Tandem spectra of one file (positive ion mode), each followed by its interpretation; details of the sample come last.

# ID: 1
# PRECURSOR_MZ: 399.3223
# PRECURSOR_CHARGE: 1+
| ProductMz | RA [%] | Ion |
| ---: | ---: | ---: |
| 70.0660 | 100 | C4H8N+ |
| 67.0551 | 22 | C5H7+ |
| 81.0707 | 19 | C6H9+ |
| 91.0549 | 13 | C7H7+ |
| 79.0550 | 13 | C6H7+ |
| 58.0661 | 12 | C3H8N+ |
| 95.0861 | 12 | C7H11+ |
| 363.3010 | 11 |  |
| 55.0552 | 9 | C4H7+ |
| 93.0706 | 8 | C7H9+ |
| 88.0764 | 8 | C4H10NO+ |
| 69.0708 | 6 | C5H9+ |
| 316.2632 | 6 |  |
| 105.0706 | 5 | C8H9+ |
| 95.0498 | 5 | C6H7O+ |
| 334.2735 | 5 |  |
| 107.0860 | 4 | C8H11+ |
| 72.0817 | 4 | C4H10N+ |
| 68.0504 | 4 |  |
| 109.1014 | 4 |  |
| 119.0860 | 4 |  |
| 231.2103 | 3 |  |
| 121.1018 | 3 |  |
| 53.0394 | 3 |  |
| 56.0504 | 3 |  |
| 364.2861 | 3 |  |
| 87.0924 | 3 |  |
| 381.3130 | 2 |  |
//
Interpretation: C22H43N2O4+; most likely C22H42N2O4 as [M+H]+. No structure assigned. Observed at 3.8 min. Energy setting: 60.

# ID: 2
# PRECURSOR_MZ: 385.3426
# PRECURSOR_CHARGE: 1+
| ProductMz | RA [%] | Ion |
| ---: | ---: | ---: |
| 72.0816 | 100 | C4H10N+ |
| 350.3054 | 57 |  |
| 367.3318 | 36 |  |
| 55.0552 | 26 | C4H7+ |
| 67.0551 | 20 | C5H7+ |
| 81.0706 | 16 | C6H9+ |
| 79.0550 | 13 | C6H7+ |
| 95.0862 | 10 | C7H11+ |
| 93.0706 | 9 | C7H9+ |
| 69.0707 | 8 | C5H9+ |
| 91.0551 | 7 | C7H7+ |
| 95.0497 | 5 | C6H7O+ |
| 98.0606 | 4 | C5H8NO+ |
| 107.0860 | 4 |  |
| 70.0659 | 4 |  |
| 83.0862 | 3 |  |
| 121.1015 | 3 |  |
| 105.0704 | 3 |  |
| 109.1017 | 3 |  |
| 53.0395 | 3 |  |
//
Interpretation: C22H45N2O3+; most likely C22H44N2O3 as [M+H]+. No structure assigned. Likely class: Fatty Acyls. Observed at 4.1 min. Energy setting: 60.

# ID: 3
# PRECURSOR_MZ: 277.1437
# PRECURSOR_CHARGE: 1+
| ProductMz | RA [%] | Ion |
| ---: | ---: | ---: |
| 79.0551 | 100 | C6H7+ |
| 91.0549 | 99 | C7H7+ |
| 67.0552 | 67 | C5H7+ |
| 81.0706 | 65 | C6H9+ |
| 55.0551 | 63 | C4H7+ |
| 93.0705 | 60 | C7H9+ |
| 105.0703 | 43 | C8H9+ |
| 95.0497 | 40 | C6H7O+ |
| 107.0858 | 39 | C8H11+ |
| 95.0861 | 38 | C7H11+ |
| 119.0862 | 36 | C9H11+ |
| 231.1382 | 32 |  |
| 277.1435 | 31 | precursor |
| 57.0708 | 29 |  |
| 259.1319 | 27 |  |
| 69.0708 | 14 | C5H9+ |
| 189.0903 | 14 |  |
| 131.0856 | 13 | C10H11+ |
| 142.0778 | 13 |  |
| 135.0803 | 13 | C9H11O+ |
| 129.0700 | 13 | C10H9+ |
| 157.1016 | 13 | C12H13+ |
| 171.1177 | 13 | C13H15+ |
| 159.0804 | 12 | C11H11O+ |
| 217.1228 | 12 |  |
| 83.0500 | 11 | C5H7O+ |
| 133.1010 | 11 | C10H13+ |
| 109.0650 | 11 | C7H9O+ |
//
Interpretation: Level 3: related to the [M+H-H2O]+ ion of 12,15-dihydroxy-7-methyl-8-oxabicyclo[11.3.0]hexadeca-2,10-dien-9-one, CC1CCCC=CC2CC(O)CC2C(O)C=CC(=O)O1, with +O -H2 (+13.9793 Da). 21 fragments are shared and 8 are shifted. Ion formula C16H21O4+. The scaffold is a hypothesis. Observed at 4.1 min. Energy setting: 60.

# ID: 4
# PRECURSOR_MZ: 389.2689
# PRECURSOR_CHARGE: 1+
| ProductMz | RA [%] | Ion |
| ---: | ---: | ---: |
| 91.0549 | 100 | C7H7+ |
| 105.0705 | 84 | C8H9+ |
| 93.0706 | 71 | C7H9+ |
| 353.2477 | 67 |  |
| 81.0707 | 61 | C6H9+ |
| 79.0550 | 55 | C6H7+ |
| 119.0858 | 50 | C9H11+ |
| 55.0552 | 48 | C4H7+ |
| 67.0552 | 47 | C5H7+ |
| 107.0861 | 44 | C8H11+ |
| 95.0861 | 40 | C7H11+ |
| 371.2574 | 34 |  |
| 143.0857 | 30 | C11H11+ |
| 131.0858 | 30 | C10H11+ |
| 133.1015 | 29 | C10H13+ |
| 117.0705 | 27 | C9H9+ |
| 159.1170 | 25 | C12H15+ |
| 157.1014 | 25 | C12H13+ |
| 95.0498 | 24 | C6H7O+ |
| 145.1011 | 23 | C11H13+ |
| 335.2357 | 21 |  |
| 147.1169 | 21 | C11H15+ |
| 183.1171 | 20 | C14H15+ |
| 142.0780 | 20 | C11H10+• |
| 155.0857 | 20 | C12H11+ |
| 169.1014 | 19 | C13H13+ |
| 128.0625 | 19 | C10H8+• |
| 129.0703 | 19 | C10H9+ |
//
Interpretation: Composition C24H37O4+; not identified further. Observed at 4.1 min. Energy setting: 60.

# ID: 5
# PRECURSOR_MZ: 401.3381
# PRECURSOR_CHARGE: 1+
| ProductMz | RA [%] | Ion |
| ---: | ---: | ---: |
| 72.0816 | 100 | C4H10N+ |
| 67.0551 | 29 | C5H7+ |
| 55.0552 | 27 | C4H7+ |
| 81.0707 | 20 | C6H9+ |
| 91.0549 | 16 | C7H7+ |
| 95.0862 | 15 | C7H11+ |
| 79.0551 | 15 | C6H7+ |
| 366.3006 | 12 |  |
| 401.3380 | 11 | precursor |
| 105.0705 | 11 | C8H9+ |
| 69.0708 | 10 | C5H9+ |
| 93.0706 | 9 | C7H9+ |
| 383.3283 | 8 | C22H43N2O3+ |
| 365.3178 | 7 | C22H41N2O2+ |
| 348.2906 | 6 | C22H38NO2+ |
| 109.1018 | 5 | C8H13+ |
| 119.0857 | 5 | C9H11+ |
| 70.0660 | 5 | C4H8N+ |
| 95.0497 | 5 | C6H7O+ |
| 107.0860 | 5 | C8H11+ |
| 53.0395 | 4 |  |
| 98.0606 | 4 |  |
| 55.0188 | 3 |  |
| 131.0857 | 3 |  |
| 73.0658 | 3 |  |
| 117.0702 | 3 |  |
| 84.0815 | 3 |  |
| 384.3101 | 3 |  |
//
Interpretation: C22H45N2O4+; most likely C22H44N2O4 as [M+H]+. No structure assigned. Observed at 3.6 min. Energy setting: 60.

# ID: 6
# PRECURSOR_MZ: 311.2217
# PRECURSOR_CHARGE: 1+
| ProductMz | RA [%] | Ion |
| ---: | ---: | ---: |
| 67.0551 | 100 | C5H7+ |
| 81.0706 | 97 | C6H9+ |
| 55.0552 | 92 | C4H7+ |
| 79.0550 | 83 | C6H7+ |
| 93.0705 | 61 | C7H9+ |
| 95.0862 | 57 | C7H11+ |
| 91.0549 | 55 | C7H7+ |
| 69.0707 | 42 | C5H9+ |
| 293.2110 | 41 |  |
| 105.0705 | 34 | C8H9+ |
| 121.1014 | 25 | C9H13+ |
| 275.2003 | 24 |  |
| 107.0861 | 20 | C8H11+ |
| 95.0495 | 19 | C6H7O+ |
| 55.0188 | 19 | C3H3O+ |
| 109.1016 | 19 | C8H13+ |
| 133.1015 | 18 | C10H13+ |
| 97.0653 | 14 | C6H9O+ |
| 119.0858 | 14 | C9H11+ |
| 131.0856 | 13 | C10H11+ |
| 83.0499 | 12 | C5H7O+ |
| 83.0862 | 12 | C6H11+ |
| 147.1169 | 11 | C11H15+ |
| 145.1015 | 10 | C11H13+ |
| 97.1021 | 9 | C7H13+ |
| 71.0501 | 9 | C4H7O+ |
| 153.0914 | 9 | C9H13O2+ |
| 117.0704 | 6 | C9H9+ |
//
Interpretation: Composition C18H31O4+; not identified further. Observed at 4.0 min. Energy setting: 60.
Structure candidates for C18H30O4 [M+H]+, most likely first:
  Sterebin A, CC(=O)C=CC1C(C)(O)C(O)C(O)C2C(C)(C)CCCC21C, p=0.24
  other, p=0.76

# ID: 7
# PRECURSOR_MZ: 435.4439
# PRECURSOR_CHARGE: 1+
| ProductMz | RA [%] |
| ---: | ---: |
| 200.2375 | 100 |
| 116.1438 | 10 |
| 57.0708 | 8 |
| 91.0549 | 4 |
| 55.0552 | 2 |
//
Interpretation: No confident match or formula. Observed at 4.0 min. Energy setting: 60.

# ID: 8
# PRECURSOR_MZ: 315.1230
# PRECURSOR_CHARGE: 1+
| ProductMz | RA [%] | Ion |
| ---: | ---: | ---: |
| 133.0650 | 100 | C9H9O+ |
| 107.0496 | 58 | C7H7O+ |
| 105.0704 | 52 | C8H9+ |
| 123.0444 | 43 | C7H7O2+ |
| 145.0650 | 24 | C10H9O+ |
| 79.0550 | 21 | C6H7+ |
| 149.0599 | 19 | C9H9O2+ |
| 95.0498 | 19 | C6H7O+ |
| 103.0548 | 13 | C8H7+ |
| 91.0548 | 12 | C7H7+ |
| 279.1016 | 9 |  |
| 67.0551 | 9 | C5H7+ |
| 68.9979 | 9 | C3HO2+ |
| 115.0547 | 9 | C9H7+ |
| 55.0188 | 8 | C3H3O+ |
| 165.0551 | 8 | C9H9O3+ |
| 121.0651 | 7 | C8H9O+ |
| 81.0708 | 6 | C6H9+ |
| 161.0598 | 6 | C10H9O2+ |
| 297.1114 | 6 |  |
| 117.0703 | 5 | C9H9+ |
| 93.0705 | 4 |  |
| 105.0453 | 4 |  |
| 53.0395 | 4 |  |
| 131.0861 | 3 |  |
| 65.0395 | 3 |  |
| 131.0493 | 3 |  |
| 55.0551 | 3 |  |
//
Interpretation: C18H19O5+; most likely C18H18O5 as [M+H]+. No structure assigned. Observed at 3.7 min. Energy setting: 60.
Structure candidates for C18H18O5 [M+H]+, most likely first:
  5-Hydroxyenterolactone, O=C1OCC(Cc2cccc(O)c2)C1Cc1cc(O)cc(O)c1, p=0.15
  O=C1OCC(C(O)c2cccc(O)c2)C1Cc1cccc(O)c1, p=0.05
  6-Hydroxyenterolactone, O=C1OCC(Cc2cccc(O)c2)C1Cc1cc(O)ccc1O, p=0.04
  2-Hydroxyenterolactone, O=C1OCC(Cc2cccc(O)c2)C1Cc1cccc(O)c1O, p=0.03
  other, p=0.73

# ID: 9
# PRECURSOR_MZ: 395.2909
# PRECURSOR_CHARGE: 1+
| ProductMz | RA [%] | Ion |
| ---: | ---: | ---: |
| 70.0660 | 100 | C4H8N+ |
| 67.0551 | 53 | C5H7+ |
| 81.0707 | 38 | C6H9+ |
| 91.0548 | 34 | C7H7+ |
| 79.0550 | 28 | C6H7+ |
| 105.0706 | 22 | C8H9+ |
| 87.0925 | 19 | C4H11N2+ |
| 129.0700 | 17 | C10H9+ |
| 330.2418 | 16 |  |
| 55.0552 | 16 | C4H7+ |
| 359.2691 | 14 |  |
| 88.0765 | 12 | C4H10NO+ |
| 55.0188 | 11 | C3H3O+ |
| 95.0498 | 11 | C6H7O+ |
| 93.0705 | 11 | C7H9+ |
| 117.0702 | 10 | C9H9+ |
| 377.2805 | 9 |  |
| 147.0806 | 8 | C10H11O+ |
| 128.0622 | 8 |  |
| 119.0858 | 8 | C9H11+ |
| 95.0862 | 7 | C7H11+ |
| 69.0708 | 7 | C5H9+ |
| 245.1908 | 7 | C17H25O+ |
| 143.0858 | 7 | C11H11+ |
| 107.0495 | 7 | C7H7O+ |
| 131.0853 | 6 | C10H11+ |
| 135.0804 | 4 | C9H11O+ |
| 115.0548 | 4 |  |
//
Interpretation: Ion formula probably C22H39N2O4+. Observed at 3.8 min. Energy setting: 60.

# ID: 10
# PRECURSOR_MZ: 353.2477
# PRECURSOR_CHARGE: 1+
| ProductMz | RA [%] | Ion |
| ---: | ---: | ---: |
| 353.2484 | 100 | precursor |
| 91.0549 | 86 | C7H7+ |
| 105.0704 | 84 | C8H9+ |
| 81.0706 | 69 | C6H9+ |
| 55.0552 | 66 | C4H7+ |
| 143.0858 | 58 | C11H11+ |
| 155.0858 | 57 | C12H11+ |
| 67.0551 | 56 | C5H7+ |
| 79.0551 | 54 | C6H7+ |
| 93.0706 | 53 | C7H9+ |
| 129.0699 | 52 | C10H9+ |
| 169.1014 | 50 | C13H13+ |
| 157.1013 | 48 | C12H13+ |
| 95.0862 | 45 | C7H11+ |
| 119.0858 | 44 | C9H11+ |
| 131.0860 | 44 | C10H11+ |
| 142.0781 | 44 | C11H10+• |
| 145.1014 | 43 | C11H13+ |
| 128.0624 | 39 | C10H8+• |
| 211.1486 | 36 | C16H19+ |
| 141.0697 | 35 | C11H9+ |
| 183.1165 | 31 |  |
| 335.2361 | 31 |  |
| 159.1169 | 31 | C12H15+ |
| 167.0859 | 30 | C13H11+ |
| 95.0500 | 25 | C6H7O+ |
| 181.1011 | 25 |  |
| 107.0860 | 23 | C8H11+ |
//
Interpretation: Composition C24H33O2+; not identified further. Observed at 4.0 min. Energy setting: 60.

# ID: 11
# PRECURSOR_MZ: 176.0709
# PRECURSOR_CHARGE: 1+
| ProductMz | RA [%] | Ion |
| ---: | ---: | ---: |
| 130.0654 | 100 | C9H8N+ |
| 103.0548 | 16 | C8H7+ |
| 176.0708 | 5 | precursor |
| 131.0689 | 4 |  |
| 95.0498 | 2 |  |
//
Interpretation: C10H10NO2+; most likely C10H9NO2 as [M+H]+. No structure assigned. Observed at 3.8 min. Energy setting: 60.
Structure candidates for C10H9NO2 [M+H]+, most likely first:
  Indole-3-acetic acid, O=C(O)Cc1c[nH]c2ccccc12, p=0.23
  3,4-dihydroisoquinoline-1-carboxylic acid, O=C(O)C1=NCCc2ccccc21, p=0.04
  other, p=0.73

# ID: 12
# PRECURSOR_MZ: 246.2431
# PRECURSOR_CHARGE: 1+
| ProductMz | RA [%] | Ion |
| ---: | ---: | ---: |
| 246.2430 | 100 | precursor |
| 70.0660 | 37 |  |
| 57.0708 | 27 | C4H9+ |
| 88.0764 | 26 |  |
| 106.0870 | 10 |  |
| 228.2324 | 7 |  |
| 102.0917 | 7 |  |
| 55.0551 | 3 | C4H7+ |
| 71.0865 | 2 | C5H11+ |
| 58.0661 | 1 |  |
| 68.0503 | 1 |  |
| 85.1018 | 1 |  |
| 109.9141 | 1 |  |
//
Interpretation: Composition C14H32NO2+; not identified further. Observed at 3.7 min. Energy setting: 60.

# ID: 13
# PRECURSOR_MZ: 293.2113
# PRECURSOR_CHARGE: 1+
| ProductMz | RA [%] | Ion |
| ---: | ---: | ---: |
| 79.0550 | 100 | C6H7+ |
| 67.0551 | 85 | C5H7+ |
| 91.0549 | 69 | C7H7+ |
| 81.0707 | 65 | C6H9+ |
| 55.0552 | 64 | C4H7+ |
| 93.0705 | 47 | C7H9+ |
| 95.0497 | 45 | C6H7O+ |
| 95.0862 | 44 | C7H11+ |
| 69.0707 | 31 | C5H9+ |
| 105.0705 | 31 | C8H9+ |
| 107.0859 | 26 | C8H11+ |
| 293.2097 | 20 | precursor |
| 55.0188 | 19 | C3H3O+ |
| 53.0396 | 18 | C4H5+ |
| 151.1121 | 18 | C10H15O+ |
| 131.0858 | 18 | C10H11+ |
| 119.0864 | 18 | C9H11+ |
| 133.1012 | 16 | C10H13+ |
| 108.0813 | 15 |  |
| 121.1015 | 15 | C9H13+ |
| 109.1015 | 14 | C8H13+ |
| 81.0343 | 14 | C5H5O+ |
| 83.0861 | 13 | C6H11+ |
| 83.0499 | 12 | C5H7O+ |
| 275.2007 | 12 |  |
| 147.1169 | 12 | C11H15+ |
| 167.1071 | 10 | C10H15O2+ |
| 135.1171 | 10 | C10H15+ |
//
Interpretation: Composition C18H29O3+; not identified further. Observed at 4.0 min. Energy setting: 60.

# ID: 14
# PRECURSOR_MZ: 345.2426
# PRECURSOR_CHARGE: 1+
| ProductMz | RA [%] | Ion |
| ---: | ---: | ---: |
| 91.0549 | 100 | C7H7+ |
| 105.0704 | 90 | C8H9+ |
| 67.0551 | 65 | C5H7+ |
| 81.0707 | 59 | C6H9+ |
| 79.0550 | 57 | C6H7+ |
| 93.0706 | 55 | C7H9+ |
| 119.0859 | 55 | C9H11+ |
| 131.0857 | 52 | C10H11+ |
| 95.0863 | 48 | C7H11+ |
| 107.0860 | 44 | C8H11+ |
| 253.1955 | 43 |  |
| 327.2313 | 43 |  |
| 159.1172 | 42 | C12H15+ |
| 145.1015 | 39 | C11H13+ |
| 55.0552 | 37 | C4H7+ |
| 133.1013 | 32 | C10H13+ |
| 143.0858 | 32 | C11H11+ |
| 129.0701 | 32 | C10H9+ |
| 147.1171 | 30 | C11H15+ |
| 121.1015 | 29 | C9H13+ |
| 117.0706 | 28 | C9H9+ |
| 95.0498 | 25 | C6H7O+ |
| 157.1013 | 22 | C12H13+ |
| 161.1328 | 19 | C12H17+ |
| 173.1326 | 18 | C13H17+ |
| 109.1015 | 18 | C8H13+ |
| 199.1482 | 18 |  |
| 171.1168 | 17 | C13H15+ |
//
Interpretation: Composition C22H33O3+; not identified further. Observed at 3.9 min. Energy setting: 60.

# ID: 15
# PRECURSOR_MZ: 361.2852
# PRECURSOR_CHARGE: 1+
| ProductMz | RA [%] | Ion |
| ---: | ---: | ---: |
| 67.0551 | 100 | C5H7+ |
| 72.0816 | 69 | C4H10N+ |
| 81.0706 | 64 | C6H9+ |
| 91.0549 | 61 | C7H7+ |
| 79.0550 | 46 | C6H7+ |
| 105.0704 | 38 | C8H9+ |
| 55.0552 | 28 | C4H7+ |
| 344.2578 | 28 |  |
| 128.0624 | 20 | C10H8+• |
| 95.0498 | 20 | C6H7O+ |
| 129.0700 | 19 | C10H9+ |
| 117.0705 | 18 | C9H9+ |
| 93.0706 | 18 | C7H9+ |
| 147.0802 | 17 |  |
| 119.0859 | 17 | C9H11+ |
| 55.0188 | 16 | C3H3O+ |
| 69.0708 | 14 | C5H9+ |
| 95.0860 | 13 | C7H11+ |
| 115.0546 | 12 | C9H7+ |
| 131.0856 | 11 | C10H11+ |
| 361.2849 | 11 | precursor |
| 65.0395 | 10 | C5H5+ |
| 143.0858 | 10 | C11H11+ |
| 53.0396 | 10 | C4H5+ |
| 133.0650 | 9 | C9H9O+ |
| 273.1852 | 9 |  |
| 107.0497 | 8 | C7H7O+ |
| 135.0804 | 8 | C9H11O+ |
//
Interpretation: C22H37N2O2+; most likely C22H36N2O2 as [M+H]+. No structure assigned. Observed at 3.9 min. Energy setting: 60.

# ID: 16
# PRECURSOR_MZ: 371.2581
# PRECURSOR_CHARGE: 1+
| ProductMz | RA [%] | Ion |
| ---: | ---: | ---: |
| 105.0704 | 100 | C8H9+ |
| 91.0549 | 91 | C7H7+ |
| 79.0550 | 64 | C6H7+ |
| 119.0859 | 63 | C9H11+ |
| 95.0861 | 59 | C7H11+ |
| 81.0706 | 56 | C6H9+ |
| 93.0705 | 56 | C7H9+ |
| 67.0551 | 56 | C5H7+ |
| 55.0552 | 53 | C4H7+ |
| 353.2476 | 53 |  |
| 107.0860 | 46 | C8H11+ |
| 145.1013 | 45 | C11H13+ |
| 371.2589 | 39 | precursor |
| 131.0859 | 39 | C10H11+ |
| 143.0856 | 39 | C11H11+ |
| 157.1016 | 37 | C12H13+ |
| 133.1014 | 32 | C10H13+ |
| 117.0703 | 29 | C9H9+ |
| 169.1014 | 29 | C13H13+ |
| 129.0701 | 29 | C10H9+ |
| 159.1169 | 28 | C12H15+ |
| 155.0855 | 27 | C12H11+ |
| 95.0498 | 24 | C6H7O+ |
| 183.1165 | 23 |  |
| 335.2378 | 23 | C24H31O+ |
| 142.0777 | 23 | C11H10+• |
| 128.0623 | 21 | C10H8+• |
| 211.1480 | 21 |  |
//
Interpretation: Composition C24H35O3+; not identified further. Observed at 4.0 min. Energy setting: 60.

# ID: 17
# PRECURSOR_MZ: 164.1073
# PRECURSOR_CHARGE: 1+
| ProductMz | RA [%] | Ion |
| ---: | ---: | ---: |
| 107.0735 | 100 | C7H9N+• |
| 122.0968 | 79 | C8H12N+ |
| 164.1071 | 34 | precursor |
| 106.0657 | 11 | C7H8N+ |
| 100.0249 | 10 |  |
| 105.0704 | 9 | C8H9+ |
| 118.0353 | 4 |  |
| 79.0551 | 3 |  |
| 108.0763 | 3 |  |
| 123.1006 | 3 |  |
| 123.0809 | 3 |  |
| 95.0499 | 2 |  |
//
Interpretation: C10H14NO+; most likely C10H13NO as [M+H]+. No structure assigned. Likely class: Benzene and substituted derivatives. Observed at 4.0 min. Energy setting: 60.
Structure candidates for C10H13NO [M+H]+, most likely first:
  N-(2,4-Dimethylphenyl)acetamide, CC(=O)Nc1ccc(C)cc1C, p=0.05
  N-(5-methyl-3-methylidenecyclohexa-1,5-dien-1-yl)acetamide, C=C1C=C(NC(C)=O)C=C(C)C1, p=0.05
  N-(3,4-dimethylphenyl)acetamide, CC(=O)Nc1ccc(C)c(C)c1, p=0.03
  other, p=0.87

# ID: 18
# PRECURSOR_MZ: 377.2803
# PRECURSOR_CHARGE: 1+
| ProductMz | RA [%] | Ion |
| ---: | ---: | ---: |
| 72.0816 | 100 | C4H10N+ |
| 79.0550 | 79 | C6H7+ |
| 91.0549 | 73 | C7H7+ |
| 67.0551 | 63 | C5H7+ |
| 93.0705 | 48 | C7H9+ |
| 342.2428 | 43 |  |
| 105.0704 | 37 | C8H9+ |
| 81.0706 | 31 | C6H9+ |
| 55.0552 | 31 | C4H7+ |
| 95.0498 | 29 | C6H7O+ |
| 117.0703 | 28 | C9H9+ |
| 145.0652 | 27 | C10H9O+ |
| 359.2695 | 26 |  |
| 129.0702 | 26 | C10H9+ |
| 147.0806 | 23 | C10H11O+ |
| 131.0856 | 19 | C10H11+ |
| 107.0860 | 19 | C8H11+ |
| 119.0859 | 17 | C9H11+ |
| 115.0545 | 17 | C9H7+ |
| 271.1696 | 17 |  |
| 121.1016 | 16 | C9H13+ |
| 141.0699 | 16 | C11H9+ |
| 95.0862 | 16 | C7H11+ |
| 155.0857 | 15 | C12H11+ |
| 173.0964 | 15 | C12H13O+ |
| 159.0807 | 15 | C11H11O+ |
| 69.0707 | 14 | C5H9+ |
| 128.0623 | 13 | C10H8+• |
//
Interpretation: Ion formula probably C22H37N2O3+. Observed at 3.7 min. Energy setting: 60.

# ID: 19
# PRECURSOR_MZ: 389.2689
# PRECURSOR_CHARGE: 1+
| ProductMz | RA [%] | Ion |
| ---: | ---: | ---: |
| 91.0549 | 100 | C7H7+ |
| 105.0704 | 94 | C8H9+ |
| 79.0550 | 78 | C6H7+ |
| 67.0551 | 74 | C5H7+ |
| 95.0861 | 70 | C7H11+ |
| 81.0707 | 68 | C6H9+ |
| 93.0705 | 56 | C7H9+ |
| 119.0859 | 54 | C9H11+ |
| 55.0552 | 48 | C4H7+ |
| 107.0861 | 39 | C8H11+ |
| 145.1013 | 38 | C11H13+ |
| 131.0859 | 36 | C10H11+ |
| 95.0497 | 33 | C6H7O+ |
| 353.2478 | 30 |  |
| 117.0704 | 29 | C9H9+ |
| 129.0700 | 28 | C10H9+ |
| 133.1015 | 28 | C10H13+ |
| 159.1171 | 24 | C12H15+ |
| 143.0856 | 23 | C11H11+ |
| 157.1012 | 22 | C12H13+ |
| 128.0622 | 22 | C10H8+• |
| 142.0776 | 21 | C11H10+• |
| 371.2577 | 18 |  |
| 167.0857 | 18 | C13H11+ |
| 183.1174 | 18 | C14H15+ |
| 121.1014 | 18 | C9H13+ |
| 155.0856 | 18 | C12H11+ |
| 169.1012 | 17 | C13H13+ |
//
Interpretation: Composition C24H37O4+; not identified further. Observed at 3.7 min. Energy setting: 60.

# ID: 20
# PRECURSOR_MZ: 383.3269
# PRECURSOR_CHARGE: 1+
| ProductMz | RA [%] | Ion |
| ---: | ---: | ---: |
| 72.0816 | 100 | C4H10N+ |
| 348.2896 | 46 |  |
| 67.0551 | 25 | C5H7+ |
| 365.3161 | 25 |  |
| 55.0552 | 17 | C4H7+ |
| 81.0707 | 16 | C6H9+ |
| 79.0550 | 14 | C6H7+ |
| 91.0549 | 14 | C7H7+ |
| 70.0660 | 12 | C4H8N+ |
| 95.0862 | 10 | C7H11+ |
| 93.0705 | 9 | C7H9+ |
| 105.0704 | 7 | C8H9+ |
| 69.0708 | 5 | C5H9+ |
| 95.0497 | 4 | C6H7O+ |
| 109.1016 | 4 |  |
| 121.1016 | 4 |  |
| 119.0859 | 3 |  |
| 349.2934 | 3 |  |
| 98.0604 | 3 |  |
| 107.0862 | 3 |  |
| 330.2776 | 3 |  |
| 53.0395 | 3 |  |
| 231.2110 | 2 |  |
| 73.0657 | 2 |  |
| 65.0395 | 2 |  |
//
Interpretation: C22H43N2O3+; most likely C22H42N2O3 as [M+H]+. No structure assigned. Observed at 3.9 min. Energy setting: 60.

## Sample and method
Sample origin: Rattus norvegicus
Acquired on: Thermo Q Exactive Orbitrap
Material: feces
Health: healthy control
Treatment: normal saline (control)
Run details: duration: 2 weeks; chromatography: Reversed phase; ACQUITY UPLC HSS T3 (100 x 2.1mm, 1.8um); sample source: normal saline
Project: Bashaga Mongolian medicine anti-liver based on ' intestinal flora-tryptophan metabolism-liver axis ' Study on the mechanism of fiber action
